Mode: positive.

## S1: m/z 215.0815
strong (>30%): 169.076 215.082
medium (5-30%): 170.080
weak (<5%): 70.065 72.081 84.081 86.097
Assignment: Likely formula C12H10N2O2 ([M+H]+, ion C12H11N2O2+). Elutes at 100 s.
Structure candidates for C12H10N2O2 [M+H]+, most likely first: 4,9-dihydro-3H-pyrido[3,4-b]indole-3-carboxylic acid, O=C(O)C1Cc2c([nH]c3ccccc23)C=N1, p=0.48; none of these, p=0.52
Peaks: 169.076 = C11H9N2+ loss of CH2O2; 215.082 = C12H11N2O2+ precursor

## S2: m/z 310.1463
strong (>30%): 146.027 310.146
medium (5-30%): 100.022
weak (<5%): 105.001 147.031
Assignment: Formula only (level 4): C16H23NO3S, [M+H]+. Elutes at 101 s.
Peaks: 100.022 = C4H6NS+; 105.001 = C3H5O2S+; 146.027 = C5H8NO2S+; 310.146 = C16H24NO3S+ precursor

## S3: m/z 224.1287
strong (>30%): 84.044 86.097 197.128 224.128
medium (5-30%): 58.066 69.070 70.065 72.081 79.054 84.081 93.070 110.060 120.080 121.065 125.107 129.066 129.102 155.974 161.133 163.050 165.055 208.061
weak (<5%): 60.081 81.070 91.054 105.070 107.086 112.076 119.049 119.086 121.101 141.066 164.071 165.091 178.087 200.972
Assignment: The ion is C12H18NO3+. Elutes at 101 s.
Peaks: 58.066 = C3H8N+; 60.081 = C3H10N+; 69.070 = C5H9+; 70.065 = C4H8N+; 72.081 = C4H10N+; 79.054 = C6H7+; 81.070 = C6H9+; 84.044 = C4H6NO+; 84.081 = C5H10N+; 86.097 = C5H12N+; 91.054 = C7H7+; 93.070 = C7H9+; 107.086 = C8H11+; 110.060 = C6H8NO+; 119.049 = C8H7O+; 119.086 = C9H11+; 120.080 = C8H10N+; 121.065 = C8H9O+; 165.055 = C9H9O3+ loss of C3H9N; 224.128 = C12H18NO3+ precursor

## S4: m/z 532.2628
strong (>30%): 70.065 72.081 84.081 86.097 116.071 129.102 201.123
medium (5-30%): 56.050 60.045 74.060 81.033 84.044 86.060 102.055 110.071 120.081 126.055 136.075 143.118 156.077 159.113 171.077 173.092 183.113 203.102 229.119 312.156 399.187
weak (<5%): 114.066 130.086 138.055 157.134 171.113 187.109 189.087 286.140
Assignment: Likely formula C22H37N5O10 ([M+H]+, ion C22H38N5O10+). Elutes at 101 s.
Peaks: 56.050 = C3H6N+; 60.045 = C2H6NO+; 70.065 = C4H8N+; 72.081 = C4H10N+; 74.060 = C3H8NO+; 81.033 = C5H5O+; 84.044 = C4H6NO+; 84.081 = C5H10N+; 86.060 = C4H8NO+; 86.097 = C5H12N+; 102.055 = C4H8NO2+; 110.071 = C5H8N3+; 114.066 = C4H8N3O+; 116.071 = C5H10NO2+; 120.081 = C8H10N+; 126.055 = C6H8NO2+; 129.102 = C6H13N2O+; 130.086 = C6H12NO2+; 136.075 = C8H10NO+; 138.055 = C7H8NO2+; 143.118 = C7H15N2O+; 156.077 = C6H10N3O2+; 157.134 = C8H17N2O+; 159.113 = C7H15N2O2+; 171.077 = C7H11N2O3+; 171.113 = C8H15N2O2+; 173.092 = C7H13N2O3+; 183.113 = C9H15N2O2+; 187.109 = C8H15N2O3+; 189.087 = C7H13N2O4+; 201.123 = C9H17N2O3+; 203.102 = C8H15N2O4+; 229.119 = C10H17N2O4+; 286.140 = C12H20N3O5+; 312.156 = C14H22N3O5+; 399.187 = C17H27N4O7+

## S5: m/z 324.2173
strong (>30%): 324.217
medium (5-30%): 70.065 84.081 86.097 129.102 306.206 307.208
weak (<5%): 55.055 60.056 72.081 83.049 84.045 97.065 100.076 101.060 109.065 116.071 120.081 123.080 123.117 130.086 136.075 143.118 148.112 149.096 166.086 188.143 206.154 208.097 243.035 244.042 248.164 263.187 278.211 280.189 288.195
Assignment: The ion is C18H30NO4+. Elutes at 104 s.
Peaks: 55.055 = C4H7+; 70.065 = C4H8N+; 72.081 = C4H10N+; 83.049 = C5H7O+; 84.045 = C4H6NO+; 84.081 = C5H10N+; 86.097 = C5H12N+; 97.065 = C6H9O+; 100.076 = C5H10NO+; 101.060 = C5H9O2+; 109.065 = C7H9O+; 116.071 = C5H10NO2+; 120.081 = C8H10N+; 123.080 = C8H11O+; 123.117 = C9H15+; 130.086 = C6H12NO2+; 136.075 = C8H10NO+; 148.112 = C10H14N+; 149.096 = C10H13O+; 166.086 = C9H12NO2+; 188.143 = C13H18N+; 206.154 = C13H20NO+; 208.097 = C11H14NO3+; 248.164 = C15H22NO2+ loss of C3H8O2; 278.211 = C17H28NO2+ loss of CH2O2; 280.189 = C16H26NO3+ loss of C2H4O; 288.195 = C18H26NO2+ loss of 2 H2O; 306.206 = C18H28NO3+ loss of H2O; 324.217 = C18H30NO4+ precursor

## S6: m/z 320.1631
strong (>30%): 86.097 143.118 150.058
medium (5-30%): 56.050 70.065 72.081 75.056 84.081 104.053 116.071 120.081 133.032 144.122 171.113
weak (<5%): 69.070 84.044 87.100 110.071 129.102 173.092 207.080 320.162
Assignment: Likely formula C13H25N3O4S ([M+H]+, ion C13H26N3O4S+). Elutes at 104 s.
Structure candidates for C13H25N3O4S [M+H]+, most likely first: Gly-Ile-Met, CCC(C)C(NC(=O)CN)C(=O)NC(CCSC)C(=O)O, p=0.18; none of these, p=0.82
Peaks: 56.050 = C3H6N+; 70.065 = C4H8N+; 72.081 = C4H10N+; 75.056 = C2H7N2O+; 84.081 = C5H10N+; 86.097 = C5H12N+; 104.053 = C4H10NS+; 116.071 = C5H10NO2+; 120.081 = C8H10N+; 129.102 = C6H13N2O+; 133.032 = C5H9O2S+; 143.118 = C7H15N2O+; 150.058 = C5H12NO2S+; 171.113 = C8H15N2O2+; 207.080 = C7H15N2O3S+; 320.162 = C13H26N3O4S+ precursor

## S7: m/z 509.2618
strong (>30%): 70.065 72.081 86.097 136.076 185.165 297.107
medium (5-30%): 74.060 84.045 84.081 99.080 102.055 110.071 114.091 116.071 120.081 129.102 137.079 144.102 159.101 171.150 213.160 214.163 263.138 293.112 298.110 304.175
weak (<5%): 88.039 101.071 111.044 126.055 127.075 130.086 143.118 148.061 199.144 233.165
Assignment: Likely formula C24H36N4O8 ([M+H]+, ion C24H37N4O8+). Elutes at 105 s.
Peaks: 70.065 = C4H8N+; 72.081 = C4H10N+; 74.060 = C3H8NO+; 84.045 = C4H6NO+; 84.081 = C5H10N+; 86.097 = C5H12N+; 88.039 = C3H6NO2+; 99.080 = C6H11O+; 101.071 = C4H9N2O+; 102.055 = C4H8NO2+; 110.071 = C5H8N3+; 111.044 = C6H7O2+; 114.091 = C6H12NO+; 116.071 = C5H10NO2+; 120.081 = C8H10N+; 126.055 = C6H8NO2+; 127.075 = C7H11O2+; 129.102 = C6H13N2O+; 130.086 = C6H12NO2+; 136.076 = C8H10NO+; 143.118 = C7H15N2O+; 144.102 = C7H14NO2+; 148.061 = C5H10NO4+; 159.101 = C8H15O3+; 171.150 = C9H19N2O+; 185.165 = C10H21N2O+; 199.144 = C10H19N2O2+; 213.160 = C11H21N2O2+; 233.165 = C14H21N2O+; 263.138 = C14H19N2O3+; 293.112 = C14H17N2O5+; 297.107 = C13H17N2O6+; 304.175 = C14H26NO6+

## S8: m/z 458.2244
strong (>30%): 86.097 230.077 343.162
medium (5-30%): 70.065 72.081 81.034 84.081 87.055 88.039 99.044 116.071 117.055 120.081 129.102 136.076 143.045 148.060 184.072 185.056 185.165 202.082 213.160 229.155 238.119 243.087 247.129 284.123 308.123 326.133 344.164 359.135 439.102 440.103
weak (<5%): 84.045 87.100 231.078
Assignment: Likely formula C19H31N5O8 ([M+H]+, ion C19H32N5O8+). Elutes at 105 s.
Peaks: 70.065 = C4H8N+; 72.081 = C4H10N+; 81.034 = C5H5O+; 84.045 = C4H6NO+; 84.081 = C5H10N+; 86.097 = C5H12N+; 87.055 = C3H7N2O+; 88.039 = C3H6NO2+; 99.044 = C5H7O2+; 116.071 = C5H10NO2+; 117.055 = C5H9O3+; 120.081 = C8H10N+; 129.102 = C6H13N2O+; 136.076 = C8H10NO+; 143.045 = C5H7N2O3+; 148.060 = C5H10NO4+; 184.072 = C7H10N3O3+; 185.056 = C7H9N2O4+; 185.165 = C10H21N2O+; 202.082 = C7H12N3O4+; 213.160 = C11H21N2O2+; 229.155 = C11H21N2O3+; 230.077 = C8H12N3O5+; 238.119 = C11H16N3O3+; 247.129 = C10H19N2O5+; 284.123 = C12H18N3O5+; 308.123 = C14H18N3O5+; 326.133 = C14H20N3O6+; 343.162 = C14H23N4O6+; 359.135 = C17H19N4O5+ loss of C2H13NO3

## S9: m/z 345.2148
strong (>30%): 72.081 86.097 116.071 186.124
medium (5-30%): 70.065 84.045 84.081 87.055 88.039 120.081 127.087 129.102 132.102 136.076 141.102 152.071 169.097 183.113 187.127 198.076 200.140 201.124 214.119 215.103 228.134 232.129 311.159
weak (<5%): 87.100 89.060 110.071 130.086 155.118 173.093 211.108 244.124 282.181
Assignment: Likely formula C15H28N4O5 ([M+H]+, ion C15H29N4O5+). Elutes at 106 s.
Peaks: 70.065 = C4H8N+; 72.081 = C4H10N+; 84.045 = C4H6NO+; 84.081 = C5H10N+; 86.097 = C5H12N+; 87.055 = C3H7N2O+; 88.039 = C3H6NO2+; 89.060 = C4H9O2+; 110.071 = C5H8N3+; 116.071 = C5H10NO2+; 120.081 = C8H10N+; 127.087 = C6H11N2O+; 129.102 = C6H13N2O+; 130.086 = C6H12NO2+; 132.102 = C6H14NO2+; 136.076 = C8H10NO+; 141.102 = C7H13N2O+; 152.071 = C8H10NO2+; 155.118 = C8H15N2O+; 169.097 = C8H13N2O2+; 173.093 = C7H13N2O3+; 183.113 = C9H15N2O2+; 186.124 = C8H16N3O2+; 198.076 = C9H12NO4+; 200.140 = C9H18N3O2+; 201.124 = C9H17N2O3+; 211.108 = C10H15N2O3+; 214.119 = C9H16N3O3+; 215.103 = C9H15N2O4+; 228.134 = C10H18N3O3+; 232.129 = C9H18N3O4+

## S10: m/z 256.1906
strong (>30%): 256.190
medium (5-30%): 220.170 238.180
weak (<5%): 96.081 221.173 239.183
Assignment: Likely formula C14H25NO3 ([M+H]+, ion C14H26NO3+). Elutes at 106 s.
Peaks: 96.081 = C6H10N+; 220.170 = C14H22NO+ loss of 2 H2O; 238.180 = C14H24NO2+ loss of H2O; 256.190 = C14H26NO3+ precursor

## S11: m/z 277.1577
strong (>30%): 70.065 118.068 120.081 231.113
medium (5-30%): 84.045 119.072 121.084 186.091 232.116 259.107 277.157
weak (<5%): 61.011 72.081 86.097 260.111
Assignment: Likely formula C12H24N2O3S ([M+H]+, ion C12H25N2O3S+). Elutes at 107 s.
Structure candidates for C12H24N2O3S [M+H]+, most likely first: CCC(C)C(NC(=O)C(CCSC)NC)C(=O)O (in silico), p=0.15; CNC(CCSC)C(=O)NC(CC(C)C)C(=O)O (in silico), p=0.04; none of these, p=0.81
Peaks: 61.011 = C2H5S+; 70.065 = C4H8N+; 72.081 = C4H10N+; 84.045 = C4H6NO+; 118.068 = C5H12NS+; 120.081 = C8H10N+; 277.157 = C12H25N2O3S+ precursor

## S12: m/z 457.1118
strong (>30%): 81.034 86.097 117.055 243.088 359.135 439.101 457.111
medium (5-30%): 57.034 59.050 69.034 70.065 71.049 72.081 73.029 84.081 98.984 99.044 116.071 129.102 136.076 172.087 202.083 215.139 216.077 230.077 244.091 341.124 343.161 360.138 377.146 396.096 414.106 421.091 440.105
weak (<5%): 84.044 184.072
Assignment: C17H21N4O9P, [M+H]+: flavin mononucleotide or an isomer (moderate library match). Cc1cc2nc3c(=O)[nH]c(=O)nc-3n(CC(O)C(O)C(O)COP(=O)(O)O)c2cc1C. (Flavin nucleotides). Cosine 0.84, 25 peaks. Elutes at 107 s.
Peaks: 57.034 = C3H5O+; 59.050 = C3H7O+; 69.034 = C4H5O+; 70.065 = C4H8N+; 71.049 = C4H7O+; 72.081 = C4H10N+; 81.034 = C5H5O+; 84.081 = C5H10N+; 98.984 = H4O4P+; 99.044 = C5H7O2+; 116.071 = C5H10NO2+; 117.055 = C5H9O3+; 172.087 = C10H10N3+; 216.077 = C11H10N3O2+; 359.135 = C17H19N4O5+ loss of H3PO4; 377.146 = C17H21N4O6+ loss of HPO3; 396.096 = C16H19N3O7P+ loss of CH3NO2; 414.106 = C16H21N3O8P+ loss of HNCO; 421.091 = C17H18N4O7P+ loss of 2 H2O; 439.101 = C17H20N4O8P+ loss of H2O; 457.111 = C17H22N4O9P+ precursor

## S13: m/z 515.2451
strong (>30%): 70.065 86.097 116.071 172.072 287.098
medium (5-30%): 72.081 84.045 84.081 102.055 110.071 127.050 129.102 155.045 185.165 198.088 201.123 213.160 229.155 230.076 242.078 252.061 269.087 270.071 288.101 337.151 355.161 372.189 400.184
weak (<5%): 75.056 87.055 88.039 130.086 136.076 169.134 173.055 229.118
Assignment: Likely formula C21H34N6O9 ([M+H]+, ion C21H35N6O9+). Class: Polypeptides. Elutes at 108 s.
Peaks: 70.065 = C4H8N+; 72.081 = C4H10N+; 84.045 = C4H6NO+; 84.081 = C5H10N+; 86.097 = C5H12N+; 87.055 = C3H7N2O+; 88.039 = C3H6NO2+; 102.055 = C4H8NO2+; 110.071 = C5H8N3+; 116.071 = C5H10NO2+; 127.050 = C5H7N2O2+; 129.102 = C6H13N2O+; 130.086 = C6H12NO2+; 136.076 = C8H10NO+; 155.045 = C6H7N2O3+; 169.134 = C9H17N2O+; 172.072 = C6H10N3O3+; 185.165 = C10H21N2O+; 198.088 = C8H12N3O3+; 201.123 = C9H17N2O3+; 213.160 = C11H21N2O2+; 229.155 = C11H21N2O3+; 230.076 = C8H12N3O5+; 242.078 = C9H12N3O5+; 252.061 = C10H10N3O5+; 287.098 = C10H15N4O6+; 355.161 = C15H23N4O6+; 372.189 = C15H26N5O6+; 400.184 = C16H26N5O7+

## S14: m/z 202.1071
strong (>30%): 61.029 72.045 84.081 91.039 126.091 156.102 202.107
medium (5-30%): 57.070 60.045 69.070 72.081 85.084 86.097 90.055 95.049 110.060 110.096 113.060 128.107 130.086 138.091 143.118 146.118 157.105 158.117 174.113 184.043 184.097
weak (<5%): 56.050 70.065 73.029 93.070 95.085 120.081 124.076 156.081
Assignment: The ion is C9H16NO4+. Elutes at 108 s.
Peaks: 57.070 = C4H9+; 60.045 = C2H6NO+; 61.029 = C2H5O2+; 69.070 = C5H9+; 72.045 = C3H6NO+; 72.081 = C4H10N+; 73.029 = C3H5O2+; 84.081 = C5H10N+; 86.097 = C5H12N+; 90.055 = C3H8NO2+; 91.039 = C3H7O3+; 93.070 = C7H9+; 95.049 = C6H7O+; 95.085 = C7H11+; 110.060 = C6H8NO+ loss of C3H8O3; 110.096 = C7H12N+ loss of C2H4O4; 113.060 = C6H9O2+ loss of C3H7NO2; 120.081 = C8H10N+ loss of CH6O4; 124.076 = C7H10NO+ loss of C2H6O3; 126.091 = C7H12NO+ loss of C2H4O3; 128.107 = C7H14NO+ loss of C2H2O3; 130.086 = C6H12NO2+ loss of C3H4O2; 138.091 = C8H12NO+ loss of CH2O2 + H2O; 146.118 = C7H16NO2+ loss of C2O2; 156.102 = C8H14NO2+ loss of CH2O2; 158.117 = C8H16NO2+ loss of CO2; 174.113 = C8H16NO3+ loss of CO; 184.097 = C9H14NO3+ loss of H2O; 202.107 = C9H16NO4+ precursor

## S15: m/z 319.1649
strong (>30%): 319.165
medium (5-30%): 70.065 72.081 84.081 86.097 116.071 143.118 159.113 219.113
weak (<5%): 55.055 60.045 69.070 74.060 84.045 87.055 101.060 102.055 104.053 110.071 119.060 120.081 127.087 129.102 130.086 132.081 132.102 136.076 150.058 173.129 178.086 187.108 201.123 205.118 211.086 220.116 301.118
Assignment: The ion is C17H23N2O4+. This ion alone may not settle the call. Elutes at 109 s.
Peaks: 55.055 = C4H7+; 60.045 = C2H6NO+; 69.070 = C5H9+; 70.065 = C4H8N+; 72.081 = C4H10N+; 74.060 = C3H8NO+; 84.045 = C4H6NO+; 84.081 = C5H10N+; 86.097 = C5H12N+; 87.055 = C3H7N2O+; 101.060 = C5H9O2+; 102.055 = C4H8NO2+; 116.071 = C5H10NO2+; 119.060 = C7H7N2+; 120.081 = C8H10N+; 127.087 = C6H11N2O+; 129.102 = C6H13N2O+; 130.086 = C6H12NO2+; 132.081 = C9H10N+; 132.102 = C6H14NO2+; 136.076 = C8H10NO+; 143.118 = C7H15N2O+; 159.113 = C7H15N2O2+; 173.129 = C8H17N2O2+; 178.086 = C10H12NO2+; 187.108 = C8H15N2O3+; 201.123 = C9H17N2O3+; 205.118 = C8H17N2O4+; 219.113 = C12H15N2O2+; 319.165 = C17H23N2O4+ precursor

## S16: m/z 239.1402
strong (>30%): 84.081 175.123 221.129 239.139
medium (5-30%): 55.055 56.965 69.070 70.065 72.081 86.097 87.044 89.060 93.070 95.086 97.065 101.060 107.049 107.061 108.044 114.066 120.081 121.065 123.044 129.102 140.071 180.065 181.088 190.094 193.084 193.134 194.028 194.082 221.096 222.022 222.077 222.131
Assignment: The ion is C12H19N2O3+. Elutes at 110 s.
Peaks: 55.055 = C4H7+; 69.070 = C5H9+; 70.065 = C4H8N+; 72.081 = C4H10N+; 84.081 = C5H10N+; 86.097 = C5H12N+; 87.044 = C4H7O2+; 93.070 = C7H9+; 95.086 = C7H11+; 97.065 = C6H9O+; 101.060 = C5H9O2+; 107.049 = C7H7O+; 107.061 = C6H7N2+; 108.044 = C6H6NO+; 120.081 = C8H10N+; 121.065 = C8H9O+; 123.044 = C7H7O2+; 129.102 = C6H13N2O+; 140.071 = C7H10NO2+ loss of C5H9NO; 175.123 = C11H15N2+ loss of CH2O2 + H2O; 180.065 = C9H10NO3+ loss of C3H9N; 193.134 = C11H17N2O+ loss of CH2O2; 194.082 = C10H12NO3+ loss of C2H7N; 221.129 = C12H17N2O2+ loss of H2O; 239.139 = C12H19N2O3+ precursor

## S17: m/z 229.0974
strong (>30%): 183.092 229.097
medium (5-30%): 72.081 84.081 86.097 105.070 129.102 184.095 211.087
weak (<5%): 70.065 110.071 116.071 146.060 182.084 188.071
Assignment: Best ion formula, uncertain: C13H13N2O2+. Elutes at 111 s.
Structure candidates for C13H12N2O2 [M+H]+, most likely first: CC1=NC(C(=O)O)Cc2c1[nH]c1ccccc21, p=0.32; none of these, p=0.68
Peaks: 70.065 = C4H8N+; 105.070 = C8H9+; 183.092 = C12H11N2+ loss of CH2O2; 188.071 = C11H10NO2+ loss of C2H3N; 211.087 = C13H11N2O+ loss of H2O; 229.097 = C13H13N2O2+ precursor

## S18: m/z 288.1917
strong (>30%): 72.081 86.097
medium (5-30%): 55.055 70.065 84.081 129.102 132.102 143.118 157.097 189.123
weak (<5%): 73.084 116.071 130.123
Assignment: Likely formula C13H25N3O4 ([M+H]+, ion C13H26N3O4+). Elutes at 112 s.
Structure candidates for C13H25N3O4 [M+H]+, most likely first: Val-Gly-Ile, CCC(C)C(NC(=O)CNC(=O)C(N)C(C)C)C(=O)O, p=0.36; Val-Gly-Leu, CC(C)CC(NC(=O)CNC(=O)C(N)C(C)C)C(=O)O, p=0.09; none of these, p=0.55
Peaks: 55.055 = C4H7+; 70.065 = C4H8N+; 72.081 = C4H10N+; 84.081 = C5H10N+; 86.097 = C5H12N+; 129.102 = C6H13N2O+; 132.102 = C6H14NO2+; 143.118 = C7H15N2O+; 157.097 = C7H13N2O2+; 189.123 = C8H17N2O3+ loss of C5H9NO

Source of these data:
Organism or sample type: Mus musculus
Mass spectrometer: Q Exactive
Study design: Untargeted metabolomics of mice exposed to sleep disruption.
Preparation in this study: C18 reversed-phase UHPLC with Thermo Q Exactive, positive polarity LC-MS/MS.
Treatment: sleep disruption (group not specified)
Strain: C57BL/6N
Method: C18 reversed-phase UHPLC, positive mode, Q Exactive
Title: ONR MouseStudy
